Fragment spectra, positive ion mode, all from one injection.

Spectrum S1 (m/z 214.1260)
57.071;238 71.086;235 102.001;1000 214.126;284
Octhilinone, CCCCCCCCn1sccc1=O; C11H19NOS, [M+H]+. No standard was run. tR 525 s.
Peaks: m/z 57.071 C4H9+ (*CCCC) | m/z 71.086 C5H11+ (*CCCCC) | m/z 102.001 C3H4NOS+ loss of C8H16 | m/z 214.126 C11H20NOS+ (precursor)
Possible structures for C11H19NOS [M+H]+ (probability): Octhilinone, CCCCCCCCn1sccc1=O, p=0.97 | none of these, p=0.03

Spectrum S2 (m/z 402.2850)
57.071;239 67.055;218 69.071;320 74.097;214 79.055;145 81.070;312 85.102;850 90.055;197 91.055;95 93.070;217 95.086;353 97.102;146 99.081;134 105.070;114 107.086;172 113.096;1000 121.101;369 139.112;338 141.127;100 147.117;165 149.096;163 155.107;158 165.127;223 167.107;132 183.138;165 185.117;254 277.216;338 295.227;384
The ion is C21H40NO6+. tR 526 s.
Peaks: m/z 57.071 C4H9+ | m/z 67.055 C5H7+ | m/z 69.071 C5H9+ | m/z 74.097 C4H12N+ | m/z 79.055 C6H7+ | m/z 81.070 C6H9+ | m/z 85.102 C6H13+ | m/z 90.055 C3H8NO2+ | m/z 91.055 C7H7+ | m/z 93.070 C7H9+ | m/z 95.086 C7H11+ | m/z 97.102 C7H13+ | m/z 99.081 C6H11O+ | m/z 105.070 C8H9+ | m/z 107.086 C8H11+ | m/z 113.096 C7H13O+ | m/z 121.101 C9H13+ | m/z 139.112 C9H15O+ | m/z 141.127 C9H17O+ | m/z 147.117 C11H15+ | m/z 149.096 C10H13O+ | m/z 155.107 C9H15O2+ | m/z 165.127 C11H17O+ | m/z 167.107 C10H15O2+ | m/z 183.138 C11H19O2+ | m/z 185.117 C10H17O3+ | m/z 277.216 C18H29O2+ loss of C3H11NO4 | m/z 295.227 C18H31O3+ loss of C3H9NO3

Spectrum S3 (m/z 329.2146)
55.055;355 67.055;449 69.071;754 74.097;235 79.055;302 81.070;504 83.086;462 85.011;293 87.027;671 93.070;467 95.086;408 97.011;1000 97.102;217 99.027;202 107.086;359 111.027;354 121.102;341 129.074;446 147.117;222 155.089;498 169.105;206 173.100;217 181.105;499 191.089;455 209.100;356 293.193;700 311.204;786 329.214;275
Best ion formula, uncertain: C18H33O3S+. tR 521 s.
Peaks: m/z 55.055 C4H7+ | m/z 67.055 C5H7+ | m/z 69.071 C5H9+ | m/z 79.055 C6H7+ | m/z 81.070 C6H9+ | m/z 83.086 C6H11+ | m/z 85.011 C4H5S+ | m/z 87.027 C4H7S+ | m/z 93.070 C7H9+ | m/z 95.086 C7H11+ | m/z 97.011 C5H5S+ | m/z 97.102 C7H13+ | m/z 99.027 C5H7S+ | m/z 107.086 C8H11+ | m/z 111.027 C6H7S+ | m/z 121.102 C9H13+ | m/z 129.074 C7H13S+ | m/z 147.117 C11H15+ loss of C7H18O3S | m/z 155.089 C9H15S+ loss of C9H18O3 | m/z 169.105 C10H17S+ loss of C8H16O3 | m/z 173.100 C9H17OS+ loss of C9H16O2 | m/z 181.105 C11H17S+ loss of C7H16O3 | m/z 311.204 C18H31O2S+ loss of H2O | m/z 329.214 C18H33O3S+ (precursor)

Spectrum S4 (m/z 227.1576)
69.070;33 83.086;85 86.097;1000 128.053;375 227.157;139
Ion C12H23N2S+, likely [M+H]+ of C12H22N2S; structure open. tR 524 s.
Peaks: m/z 83.086 C6H11+ loss of C6H12N2S | m/z 86.097 C5H12N+ loss of C7H11NS | m/z 128.053 C6H10NS+ loss of C6H13N | m/z 227.157 C12H23N2S+ (precursor)
Possible structures for C12H22N2S [M+H]+ (probability): N-cyclohexylpiperidine-1-carbothioamide, S=C(NC1CCCCC1)N1CCCCC1, p=0.49 | none of these, p=0.51

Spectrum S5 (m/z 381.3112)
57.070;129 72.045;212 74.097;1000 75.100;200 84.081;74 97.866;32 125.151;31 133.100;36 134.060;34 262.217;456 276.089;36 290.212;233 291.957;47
The ion is C22H41N2O3+. tR 532 s.
Peaks: m/z 57.070 C4H9+ | m/z 72.045 C3H6NO+ | m/z 74.097 C4H12N+ | m/z 84.081 C5H10N+ | m/z 262.217 C17H28NO+ loss of C5H13NO2

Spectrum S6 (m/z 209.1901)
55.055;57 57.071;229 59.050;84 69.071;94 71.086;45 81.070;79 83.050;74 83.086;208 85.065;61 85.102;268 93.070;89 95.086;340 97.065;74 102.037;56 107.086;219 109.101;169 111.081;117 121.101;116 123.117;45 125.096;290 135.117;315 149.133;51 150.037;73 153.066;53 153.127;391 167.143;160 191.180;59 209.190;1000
The ion is C14H25O+. tR 522 s.
Peaks: m/z 55.055 C4H7+ loss of C10H18O | m/z 57.071 C4H9+ loss of C10H16O | m/z 59.050 C3H7O+ loss of C11H18 | m/z 69.071 C5H9+ loss of C9H16O | m/z 71.086 C5H11+ loss of C9H14O | m/z 81.070 C6H9+ loss of C8H16O | m/z 83.050 C5H7O+ loss of C9H18 | m/z 83.086 C6H11+ loss of C8H14O | m/z 85.065 C5H9O+ loss of C9H16 | m/z 85.102 C6H13+ loss of C8H12O | m/z 93.070 C7H9+ loss of C7H16O | m/z 95.086 C7H11+ loss of C7H14O | m/z 97.065 C6H9O+ loss of C8H16 | m/z 107.086 C8H11+ loss of C6H14O | m/z 109.101 C8H13+ loss of C6H12O | m/z 111.081 C7H11O+ loss of C7H14 | m/z 121.101 C9H13+ loss of C5H12O | m/z 123.117 C9H15+ loss of C5H10O | m/z 125.096 C8H13O+ loss of C6H12 | m/z 135.117 C10H15+ loss of C4H10O | m/z 149.133 C11H17+ loss of C3H8O | m/z 153.127 C10H17O+ loss of C4H8 | m/z 167.143 C11H19O+ loss of C3H6 | m/z 191.180 C14H23+ loss of H2O | m/z 209.190 C14H25O+ (precursor)
Possible structures for C14H26O2 [M+H-H2O]+ (probability): 2,4,7,9-Tetramethyl-5-decyne-4,7-diol, CC(C)CC(C)(O)C#CC(C)(O)CC(C)C, p=0.30 | none of these, p=0.70

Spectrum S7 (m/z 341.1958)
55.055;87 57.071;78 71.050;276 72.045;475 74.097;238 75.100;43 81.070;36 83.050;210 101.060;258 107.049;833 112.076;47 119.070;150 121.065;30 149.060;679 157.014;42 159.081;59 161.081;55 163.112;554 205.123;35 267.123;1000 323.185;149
Ion C18H29O6+, likely [M+H]+ of C18H28O6; structure open. Class: Benzene and substituted derivatives. tR 525 s.
Peaks: m/z 55.055 C4H7+ | m/z 57.071 C4H9+ | m/z 71.050 C4H7O+ | m/z 83.050 C5H7O+ | m/z 101.060 C5H9O2+ | m/z 107.049 C7H7O+ | m/z 119.070 C5H11O3+ | m/z 149.060 C9H9O2+ loss of C9H20O4 | m/z 157.014 C6H5O5+ loss of C12H24O | m/z 159.081 C11H11O+ loss of C7H18O5 | m/z 161.081 C7H13O4+ loss of C11H16O2 | m/z 163.112 C11H15O+ loss of C7H14O5 | m/z 267.123 C14H19O5+ loss of C4H10O | m/z 323.185 C18H27O5+ loss of H2O
Possible structures for C18H28O6 [M+H]+ (probability): CC(C)(C)c1cc(CCC(=O)OCC(CO)(CO)CO)ccc1O (in silico), p=0.21 | none of these, p=0.79

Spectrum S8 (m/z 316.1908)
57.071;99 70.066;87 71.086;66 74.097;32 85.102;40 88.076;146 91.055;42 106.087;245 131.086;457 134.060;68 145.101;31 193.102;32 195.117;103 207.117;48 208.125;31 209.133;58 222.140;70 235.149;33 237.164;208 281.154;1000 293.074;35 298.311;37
The ion is C19H26NO3+. tR 535 s.
Peaks: m/z 57.071 C4H9+ | m/z 71.086 C5H11+ | m/z 91.055 C7H7+ | m/z 131.086 C10H11+ loss of C9H15NO3 | m/z 195.117 C15H15+ loss of C4H11NO3 | m/z 207.117 C16H15+ loss of C3H11NO3 | m/z 209.133 C16H17+ loss of C3H9NO3 | m/z 237.164 C18H21+ loss of CH5NO3 | m/z 281.154 C19H21O2+ loss of H2O + NH3

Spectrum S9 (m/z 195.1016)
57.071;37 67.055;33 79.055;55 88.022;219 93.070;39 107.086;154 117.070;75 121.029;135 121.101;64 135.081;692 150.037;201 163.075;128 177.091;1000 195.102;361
Ion C11H15O3+, likely [M+H]+ of C11H14O3; structure open. tR 532 s.
Peaks: m/z 79.055 C6H7+ loss of C5H8O3 | m/z 107.086 C8H11+ loss of C3H4O3 | m/z 117.070 C9H9+ loss of C2H6O3 | m/z 121.029 C7H5O2+ loss of C4H10O | m/z 121.101 C9H13+ loss of C2H2O3 | m/z 135.081 C9H11O+ loss of C2H4O2 | m/z 163.075 C10H11O2+ loss of CH4O | m/z 177.091 C11H13O2+ loss of H2O | m/z 195.102 C11H15O3+ (precursor)

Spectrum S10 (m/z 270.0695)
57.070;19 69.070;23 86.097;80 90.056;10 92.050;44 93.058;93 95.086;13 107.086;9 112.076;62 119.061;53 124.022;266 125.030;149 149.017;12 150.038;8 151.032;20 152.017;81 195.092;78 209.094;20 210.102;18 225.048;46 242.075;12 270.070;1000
Ion C14H12N3OS+, likely [M+H]+ of C14H11N3OS; structure open. tR 529 s.
Peaks: m/z 92.050 C6H6N+ loss of C8H6N2OS | m/z 93.058 C6H7N+• | m/z 119.061 C7H7N2+ loss of C7H5NOS | m/z 124.022 C6H6NS+ loss of C8H6N2O | m/z 125.030 C6H7NS+• | m/z 149.017 C7H5N2S+ loss of C7H7NO | m/z 151.032 C7H7N2S+ loss of C7H5NO | m/z 152.017 C7H6NOS+ loss of C7H6N2 | m/z 195.092 C13H11N2+ loss of CHNOS | m/z 210.102 C13H12N3+ loss of COS | m/z 242.075 C13H12N3S+ loss of CO | m/z 270.070 C14H12N3OS+ (precursor)
Possible structures for C14H11N3OS [M+H]+ (probability): 3-anilino-4-phenyl-1,2,4-thiadiazol-5-one, O=c1snc(Nc2ccccc2)n1-c1ccccc1, p=0.16 | none of these, p=0.84

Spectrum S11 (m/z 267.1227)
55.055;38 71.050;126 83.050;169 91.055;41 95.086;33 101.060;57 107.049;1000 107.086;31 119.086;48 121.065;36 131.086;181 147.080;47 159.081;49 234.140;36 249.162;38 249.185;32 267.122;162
The ion is C14H19O5+. tR 525 s.
Peaks: m/z 71.050 C4H7O+ loss of C10H12O4 | m/z 83.050 C5H7O+ loss of C9H12O4 | m/z 91.055 C7H7+ loss of C7H12O5 | m/z 101.060 C5H9O2+ loss of C9H10O3 | m/z 107.049 C7H7O+ loss of C7H12O4 | m/z 119.086 C9H11+ loss of C5H8O5 | m/z 131.086 C10H11+ loss of C4H8O5 | m/z 147.080 C10H11O+ loss of C4H8O4 | m/z 159.081 C11H11O+ loss of C3H8O4 | m/z 267.122 C14H19O5+ (precursor)

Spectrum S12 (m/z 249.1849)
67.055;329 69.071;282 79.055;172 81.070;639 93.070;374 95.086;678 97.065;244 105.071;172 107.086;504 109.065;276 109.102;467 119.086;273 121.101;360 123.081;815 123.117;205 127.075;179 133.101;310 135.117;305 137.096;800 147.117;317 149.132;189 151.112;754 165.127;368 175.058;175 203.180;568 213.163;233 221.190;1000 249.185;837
The ion is C16H25O2+. tR 526 s.
Peaks: m/z 67.055 C5H7+ loss of C11H18O2 | m/z 69.071 C5H9+ loss of C11H16O2 | m/z 79.055 C6H7+ loss of C10H18O2 | m/z 81.070 C6H9+ loss of C10H16O2 | m/z 93.070 C7H9+ loss of C9H16O2 | m/z 95.086 C7H11+ loss of C9H14O2 | m/z 97.065 C6H9O+ loss of C10H16O | m/z 105.071 C8H9+ loss of C8H16O2 | m/z 107.086 C8H11+ loss of C8H14O2 | m/z 109.065 C7H9O+ loss of C9H16O | m/z 109.102 C8H13+ loss of C8H12O2 | m/z 119.086 C9H11+ loss of C7H14O2 | m/z 121.101 C9H13+ loss of C7H12O2 | m/z 123.081 C8H11O+ loss of C8H14O | m/z 123.117 C9H15+ loss of C7H10O2 | m/z 127.075 C7H11O2+ loss of C9H14 | m/z 133.101 C10H13+ loss of C6H12O2 | m/z 135.117 C10H15+ loss of C6H10O2 | m/z 137.096 C9H13O+ loss of C7H12O | m/z 147.117 C11H15+ loss of C5H10O2 | m/z 149.132 C11H17+ loss of C5H8O2 | m/z 151.112 C10H15O+ loss of C6H10O | m/z 165.127 C11H17O+ loss of C5H8O | m/z 203.180 C15H23+ loss of CH2O2 | m/z 213.163 C16H21+ loss of 2 H2O | m/z 221.190 C15H25O+ loss of CO | m/z 249.185 C16H25O2+ (precursor)

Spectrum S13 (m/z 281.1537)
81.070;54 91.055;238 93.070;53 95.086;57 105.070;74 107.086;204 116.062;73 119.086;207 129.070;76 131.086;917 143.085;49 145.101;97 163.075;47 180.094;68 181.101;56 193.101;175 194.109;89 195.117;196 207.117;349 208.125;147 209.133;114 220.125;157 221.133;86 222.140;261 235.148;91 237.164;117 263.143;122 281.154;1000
The ion is C19H21O2+. tR 521 s.
Peaks: m/z 81.070 C6H9+ | m/z 91.055 C7H7+ loss of C12H14O2 | m/z 93.070 C7H9+ loss of C12H12O2 | m/z 95.086 C7H11+ loss of C12H10O2 | m/z 105.070 C8H9+ loss of C11H12O2 | m/z 107.086 C8H11+ loss of C11H10O2 | m/z 119.086 C9H11+ loss of C10H10O2 | m/z 129.070 C10H9+ loss of C9H12O2 | m/z 131.086 C10H11+ loss of C9H10O2 | m/z 143.085 C11H11+ loss of C8H10O2 | m/z 145.101 C11H13+ loss of C8H8O2 | m/z 163.075 C10H11O2+ loss of C9H10 | m/z 181.101 C14H13+ loss of C5H8O2 | m/z 193.101 C15H13+ loss of C4H8O2 | m/z 195.117 C15H15+ loss of C4H6O2 | m/z 207.117 C16H15+ loss of C3H6O2 | m/z 208.125 C16H16+• | m/z 209.133 C16H17+ loss of C3H4O2 | m/z 220.125 C17H16+• | m/z 221.133 C17H17+ loss of C2H4O2 | m/z 222.140 C17H18+• | m/z 235.148 C18H19+ loss of CH2O2 | m/z 237.164 C18H21+ loss of CO2 | m/z 281.154 C19H21O2+ (precursor)

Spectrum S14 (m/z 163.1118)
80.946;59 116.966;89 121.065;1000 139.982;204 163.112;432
Ion C11H15O+, likely [M+H]+ of C11H14O; structure open. tR 538 s.
Peaks: m/z 121.065 C8H9O+ loss of C3H6 | m/z 163.112 C11H15O+ (precursor)
Possible structures for C11H14O [M+H]+ (probability): 4'-Isopropylacetophenone, CC(=O)c1ccc(C(C)C)cc1, p=0.44 | none of these, p=0.56

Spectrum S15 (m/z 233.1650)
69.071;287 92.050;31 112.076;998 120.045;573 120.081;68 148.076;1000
Ion C14H21N2O+, likely [M+H]+ of C14H20N2O; structure open. tR 533 s.
Peaks: m/z 69.071 C5H9+ loss of C9H12N2O | m/z 112.076 C6H10NO+ loss of C8H11N | m/z 120.045 C7H6NO+ loss of C7H15N | m/z 120.081 C8H10N+ loss of C6H11NO | m/z 148.076 C9H10NO+ loss of C5H11N
Possible structures for C14H20N2O [M+H]+ (probability): N-ethyl-N-phenylpiperidine-1-carboxamide, CCN(C(=O)N1CCCCC1)c1ccccc1, p=0.45 | none of these, p=0.55

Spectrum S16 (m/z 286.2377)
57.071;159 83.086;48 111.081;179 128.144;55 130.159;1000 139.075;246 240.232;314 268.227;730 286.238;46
Ion C16H32NO3+, likely [M+H]+ of C16H31NO3; structure open. Class: Fatty Acyls. tR 535 s.
Peaks: m/z 57.071 C4H9+ | m/z 83.086 C6H11+ | m/z 111.081 C7H11O+ loss of C9H21NO2 | m/z 128.144 C8H18N+ loss of C8H14O3 | m/z 130.159 C8H20N+ loss of C8H12O3 | m/z 139.075 C8H11O2+ loss of C8H21NO | m/z 240.232 C15H30NO+ loss of CH2O2 | m/z 268.227 C16H30NO2+ loss of H2O | m/z 286.238 C16H32NO3+ (precursor)
Possible structures for C16H31NO3 [M+H]+ (probability): CCCCN(CCCC)C(=O)CCCCCCC(=O)O (in silico), p=0.14 | 8-(octylamino)-8-oxooctanoic acid, CCCCCCCCNC(=O)CCCCCCC(=O)O, p=0.05 | none of these, p=0.81

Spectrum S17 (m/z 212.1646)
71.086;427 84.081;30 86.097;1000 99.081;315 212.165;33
The ion is C12H22NO2+. tR 529 s.
Peaks: m/z 71.086 C5H11+ loss of C7H11NO2 | m/z 86.097 C5H12N+ loss of C7H10O2 | m/z 99.081 C6H11O+ loss of C6H11NO | m/z 212.165 C12H22NO2+ (precursor)

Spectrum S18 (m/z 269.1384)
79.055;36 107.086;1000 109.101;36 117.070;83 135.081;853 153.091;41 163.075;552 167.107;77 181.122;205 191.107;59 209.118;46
The ion is C14H21O5+. tR 532 s.
Peaks: m/z 107.086 C8H11+ loss of C6H10O5 | m/z 117.070 C9H9+ loss of C5H12O5 | m/z 135.081 C9H11O+ loss of C5H10O4 | m/z 153.091 C9H13O2+ loss of C5H8O3 | m/z 163.075 C10H11O2+ loss of C4H10O3 | m/z 167.107 C10H15O2+ loss of C4H6O3 | m/z 181.122 C11H17O2+ loss of C3H4O3 | m/z 191.107 C12H15O2+ loss of C2H6O3 | m/z 209.118 C12H17O3+ loss of C2H4O2

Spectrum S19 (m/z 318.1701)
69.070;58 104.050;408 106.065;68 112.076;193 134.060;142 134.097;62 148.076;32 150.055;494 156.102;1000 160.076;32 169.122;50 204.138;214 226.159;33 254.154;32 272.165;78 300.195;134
The ion is C18H24NO4+. tR 529 s.
Peaks: m/z 69.070 C5H9+ | m/z 104.050 C7H6N+ | m/z 106.065 C7H8N+ | m/z 112.076 C6H10NO+ | m/z 134.060 C8H8NO+ loss of C10H16O3 | m/z 134.097 C9H12N+ loss of C9H12O4 | m/z 150.055 C8H8NO2+ loss of C10H16O2 | m/z 156.102 C8H14NO2+ loss of C10H10O2 | m/z 169.122 C10H17O2+ loss of C8H7NO2 | m/z 204.138 C13H18NO+ loss of C5H6O3 | m/z 272.165 C17H22NO2+ loss of CH2O2

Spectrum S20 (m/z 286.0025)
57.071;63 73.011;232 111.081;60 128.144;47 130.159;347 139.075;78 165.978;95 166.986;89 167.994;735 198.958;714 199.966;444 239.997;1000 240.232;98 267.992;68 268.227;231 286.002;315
Ion C11H12NO2S3+, likely [M+H]+ of C11H11NO2S3; structure open. Class: Benzothiazoles. tR 533 s.
Peaks: m/z 73.011 C3H5S+ | m/z 165.978 C7H4NS2+ loss of C4H8O2S | m/z 167.994 C7H6NS2+ loss of C4H6O2S | m/z 198.958 C7H5NS3+• | m/z 199.966 C7H6NS3+ loss of C4H6O2 | m/z 239.997 C10H10NS3+ loss of CH2O2 | m/z 267.992 C11H10NOS3+ loss of H2O | m/z 286.002 C11H12NO2S3+ (precursor)

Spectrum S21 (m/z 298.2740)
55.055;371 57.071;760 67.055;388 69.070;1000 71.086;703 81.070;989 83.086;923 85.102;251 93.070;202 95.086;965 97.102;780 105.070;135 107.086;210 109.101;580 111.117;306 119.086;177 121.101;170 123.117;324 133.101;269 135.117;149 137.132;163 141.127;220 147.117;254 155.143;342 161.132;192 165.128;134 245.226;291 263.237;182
The ion is C18H36NO2+. tR 527 s.
Peaks: m/z 55.055 C4H7+ | m/z 57.071 C4H9+ | m/z 67.055 C5H7+ | m/z 69.070 C5H9+ | m/z 71.086 C5H11+ | m/z 81.070 C6H9+ | m/z 83.086 C6H11+ | m/z 85.102 C6H13+ | m/z 93.070 C7H9+ | m/z 95.086 C7H11+ | m/z 97.102 C7H13+ | m/z 105.070 C8H9+ loss of C10H27NO2 | m/z 107.086 C8H11+ loss of C10H25NO2 | m/z 109.101 C8H13+ loss of C10H23NO2 | m/z 111.117 C8H15+ loss of C10H21NO2 | m/z 119.086 C9H11+ loss of C9H25NO2 | m/z 121.101 C9H13+ loss of C9H23NO2 | m/z 123.117 C9H15+ loss of C9H21NO2 | m/z 133.101 C10H13+ loss of C8H23NO2 | m/z 135.117 C10H15+ loss of C8H21NO2 | m/z 137.132 C10H17+ loss of C8H19NO2 | m/z 141.127 C9H17O+ loss of C9H19NO | m/z 147.117 C11H15+ loss of C7H21NO2 | m/z 155.143 C10H19O+ loss of C8H17NO | m/z 161.132 C12H17+ loss of C6H19NO2 | m/z 245.226 C18H29+ loss of 2 H2O + NH3

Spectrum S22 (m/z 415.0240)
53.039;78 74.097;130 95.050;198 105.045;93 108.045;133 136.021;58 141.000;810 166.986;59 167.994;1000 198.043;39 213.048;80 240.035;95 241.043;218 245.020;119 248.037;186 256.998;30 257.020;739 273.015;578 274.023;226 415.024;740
Ion C19H15N2O3S3+, likely [M+H]+ of C19H14N2O3S3; structure open. tR 525 s.
Peaks: m/z 53.039 C4H5+ | m/z 95.050 C6H7O+ | m/z 105.045 C6H5N2+ | m/z 108.045 C6H6NO+ | m/z 136.021 C7H6NS+ | m/z 141.000 C6H5O2S+ | m/z 167.994 C7H6NS2+ | m/z 213.048 C12H9N2S+ | m/z 241.043 C13H9N2OS+ loss of C6H6O2S2 | m/z 245.020 C12H9N2S2+ loss of C7H6O3S | m/z 248.037 C12H10NO3S+ loss of C7H5NS2 | m/z 257.020 C13H9N2S2+ loss of C6H6O3S | m/z 273.015 C13H9N2OS2+ loss of C6H6O2S | m/z 274.023 C13H10N2OS2+• | m/z 415.024 C19H15N2O3S3+ (precursor)

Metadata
MS platform: Q Exactive HF
Preparation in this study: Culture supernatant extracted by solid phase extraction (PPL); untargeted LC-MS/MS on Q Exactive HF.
Material: culture supernatant
Extract: solid phase extraction (PPL)
Data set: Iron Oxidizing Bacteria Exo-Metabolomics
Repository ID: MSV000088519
